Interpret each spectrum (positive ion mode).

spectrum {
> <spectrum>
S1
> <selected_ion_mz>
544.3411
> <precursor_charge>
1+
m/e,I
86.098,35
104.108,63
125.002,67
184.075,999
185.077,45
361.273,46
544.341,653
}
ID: LPC 20:4, C28H50NO7P, [M+H]+; lysophosphatidylcholine by its class-specific fragments. Elutes at 7.9 min.
Annotated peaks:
104.108 = C5H14NO+
125.002 = C2H6O4P+
184.075 = C5H15NO4P+
361.273 = C23H37O3+
544.341 = precursor

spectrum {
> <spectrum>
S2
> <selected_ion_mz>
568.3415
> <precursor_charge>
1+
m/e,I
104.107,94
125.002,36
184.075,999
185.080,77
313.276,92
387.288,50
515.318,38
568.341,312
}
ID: LPC 22:6, C30H50NO7P, [M+H]+; lysophosphatidylcholine by its class-specific fragments. The chain is known only by its carbons and double bonds. Elutes at 8.1 min.
Annotated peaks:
104.107 = C5H14NO+
184.075 = C5H15NO4P+
313.276 = C19H37O3+
387.288 = C25H39O3+
568.341 = precursor

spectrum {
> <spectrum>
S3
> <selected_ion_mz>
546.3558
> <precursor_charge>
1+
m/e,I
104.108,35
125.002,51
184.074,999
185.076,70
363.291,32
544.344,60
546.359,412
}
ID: [M+H]+ of LPC 20:3, C28H52NO7P (rule-based lipid annotation). Double-bond position and branching are not determined. Elutes at 8.2 min.
Annotated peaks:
125.002 = C2H6O4P+
184.074 = C5H15NO4P+
546.359 = precursor

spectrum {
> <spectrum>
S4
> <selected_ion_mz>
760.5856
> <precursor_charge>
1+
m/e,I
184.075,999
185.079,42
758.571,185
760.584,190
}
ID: PC 34:1, C42H82NO8P, [M+H]+; phosphatidylcholine by its class-specific fragments. Sum composition; the individual chains are not resolved. Elutes at 9.0 min.
Annotated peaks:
184.075 = C5H15NO4P+
760.584 = precursor

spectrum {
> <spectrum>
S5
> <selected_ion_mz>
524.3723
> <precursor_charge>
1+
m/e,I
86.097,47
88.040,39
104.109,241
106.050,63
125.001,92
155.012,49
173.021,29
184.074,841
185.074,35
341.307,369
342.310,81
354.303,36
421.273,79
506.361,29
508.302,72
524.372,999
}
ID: Level 3: LPC 18:0 | C26H54NO7P | [M+H]+. Elutes at 9.2 min.
Annotated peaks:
86.097 = C5H12N+
88.040 = C3H6NO2+
104.109 = C5H14NO+
106.050 = C3H8NO3+
125.001 = C2H6O4P+
184.074 = C5H15NO4P+
341.307 = C21H41O3+
354.303 = C21H40NO3+
421.273 = C21H42O6P+
524.372 = precursor

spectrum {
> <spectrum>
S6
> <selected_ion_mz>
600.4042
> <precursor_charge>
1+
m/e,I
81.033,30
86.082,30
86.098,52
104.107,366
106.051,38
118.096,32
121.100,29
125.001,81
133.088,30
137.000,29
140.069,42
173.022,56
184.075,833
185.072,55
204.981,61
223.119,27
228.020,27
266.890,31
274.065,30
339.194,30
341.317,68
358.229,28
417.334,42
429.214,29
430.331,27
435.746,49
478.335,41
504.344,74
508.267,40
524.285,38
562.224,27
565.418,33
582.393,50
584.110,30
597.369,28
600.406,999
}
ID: Fragments are those of a lysophosphatidylcholine. Mass fits LPC 24:4, C32H58NO7P, as [M+H]+. Elutes at 9.2 min.
Annotated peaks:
104.107 = C5H14NO+
106.051 = C3H8NO3+
125.001 = C2H6O4P+
173.022 = C3H10O6P+
184.075 = C5H15NO4P+
478.335 = C31H44NO3+
504.344 = C26H51NO6P+ (C6H8O lost)
582.393 = C32H57NO6P+ (H2O lost)
600.406 = precursor

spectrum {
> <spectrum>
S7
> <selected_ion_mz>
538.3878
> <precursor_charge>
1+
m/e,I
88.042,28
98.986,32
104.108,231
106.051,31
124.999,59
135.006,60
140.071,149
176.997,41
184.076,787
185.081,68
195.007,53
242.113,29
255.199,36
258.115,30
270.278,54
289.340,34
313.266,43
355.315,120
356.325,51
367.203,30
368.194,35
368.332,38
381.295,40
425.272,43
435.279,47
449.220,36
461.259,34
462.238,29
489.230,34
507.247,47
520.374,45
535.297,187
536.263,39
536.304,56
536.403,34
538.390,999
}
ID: LPC 19:0, C27H56NO7P, [M+H]+; lysophosphatidylcholine by its class-specific fragments. The spectrum gives chain length, not branching or attachment site. Elutes at 9.5 min.
Annotated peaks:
104.108 = C5H14NO+
124.999 = C2H6O4P+
140.071 = C7H10NO2+
176.997 = C5H6O5P+
184.076 = C12H10NO+
195.007 = C5H8O6P+
368.332 = C26H42N+
520.374 = C27H55NO6P+ (H2O lost)
538.390 = precursor

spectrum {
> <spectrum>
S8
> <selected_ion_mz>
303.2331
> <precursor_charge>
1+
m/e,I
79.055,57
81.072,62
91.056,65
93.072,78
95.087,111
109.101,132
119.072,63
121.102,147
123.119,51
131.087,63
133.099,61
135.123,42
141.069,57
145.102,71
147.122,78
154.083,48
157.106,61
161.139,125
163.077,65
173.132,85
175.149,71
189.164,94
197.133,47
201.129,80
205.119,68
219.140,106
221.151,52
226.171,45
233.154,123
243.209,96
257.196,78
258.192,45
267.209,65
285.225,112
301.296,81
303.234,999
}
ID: The ion is C20H31O2+. Elutes at 9.6 min.
Annotated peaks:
79.055 = C6H7+
91.056 = C7H7+
95.087 = C7H11+
109.101 = C8H13+
121.102 = C9H13+
131.087 = C10H11+
145.102 = C11H13+
163.077 = C10H11O2+
173.132 = C13H17+
175.149 = C13H19+
189.164 = C14H21+
201.129 = C14H17O+
219.140 = C14H19O2+ (C6H12 lost)
233.154 = C15H21O2+ (C5H10 lost)
303.234 = precursor

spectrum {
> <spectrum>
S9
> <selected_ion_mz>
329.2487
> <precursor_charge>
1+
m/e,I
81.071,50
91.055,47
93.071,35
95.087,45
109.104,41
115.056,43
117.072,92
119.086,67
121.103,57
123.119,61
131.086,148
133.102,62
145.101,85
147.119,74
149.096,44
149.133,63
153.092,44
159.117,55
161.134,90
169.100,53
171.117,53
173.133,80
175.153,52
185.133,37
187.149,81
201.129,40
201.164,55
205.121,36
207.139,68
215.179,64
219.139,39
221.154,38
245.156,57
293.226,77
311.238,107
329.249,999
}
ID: [M+H]+ of C22H32O2. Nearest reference: FA 22:6; the fit is partial. Double-bond position and branching are not determined. Compound class: fatty acid. Elutes at 10.0 min.
Annotated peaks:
81.071 = C6H9+
91.055 = C7H7+
93.071 = C7H9+
95.087 = C7H11+
117.072 = C9H9+
119.086 = C9H11+
121.103 = C9H13+
131.086 = C10H11+
133.102 = C10H13+
145.101 = C11H13+
149.133 = C11H17+
153.092 = C9H13O2+
159.117 = C12H15+
161.134 = C12H17+
171.117 = C13H15+
173.133 = C13H17+
185.133 = C14H17+
187.149 = C14H19+
201.164 = C15H21+
207.139 = C13H19O2+
215.179 = C16H23+
293.226 = C22H29+ (2 H2O lost)
311.238 = C22H31O+ (H2O lost)
329.249 = precursor

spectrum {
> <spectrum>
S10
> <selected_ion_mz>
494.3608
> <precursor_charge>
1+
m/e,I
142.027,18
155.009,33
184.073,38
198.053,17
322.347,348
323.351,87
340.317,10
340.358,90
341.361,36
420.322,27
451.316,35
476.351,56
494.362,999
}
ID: [M+H]+ of C25H52NO6P. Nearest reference: LPE O-20:1; the fit is partial. Elutes at 10.0 min.
Annotated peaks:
198.053 = C5H13NO5P+
322.347 = C22H44N+
340.358 = C22H46NO+
420.322 = C22H47NO4P+ (C3H6O2 lost)
476.351 = C25H51NO5P+ (H2O lost)
494.362 = precursor

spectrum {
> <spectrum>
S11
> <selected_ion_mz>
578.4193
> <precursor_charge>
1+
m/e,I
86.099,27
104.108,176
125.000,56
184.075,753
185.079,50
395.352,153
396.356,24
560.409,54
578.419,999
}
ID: lysophosphatidylcholine; LPC 22:1; C30H60NO7P; [M+H]+. Elutes at 10.0 min.
Annotated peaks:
104.108 = C5H14NO+
125.000 = C2H6O4P+
184.075 = C5H15NO4P+
395.352 = C25H47O3+
560.409 = C30H59NO6P+ (H2O lost)
578.419 = precursor

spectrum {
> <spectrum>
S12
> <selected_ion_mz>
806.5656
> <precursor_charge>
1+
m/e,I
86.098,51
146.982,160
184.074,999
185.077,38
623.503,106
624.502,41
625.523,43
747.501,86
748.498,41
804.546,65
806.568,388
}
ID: Ion C46H81NO8P+, likely [M+H]+ of C46H80NO8P; structure open. Class: Glycerophospholipids. Elutes at 10.2 min.
Annotated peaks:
86.098 = C5H12N+
184.074 = C5H15NO4P+
747.501 = C43H72O8P+ (C3H9N lost)
748.498 = C42H71NO8P+ (C4H10 lost)
806.568 = precursor

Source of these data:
Organism or sample type: Mus musculus
Instrument: Bruker impact HD (Q-TOF)
Run details: material: colon; time: embryonic day 17.5
Dataset: Maternal and fetal metabolites during MIA (mouse) Streptomycin/control E17.5
Tags: microbiome, fetomaternal, pregnancy, antibiotics
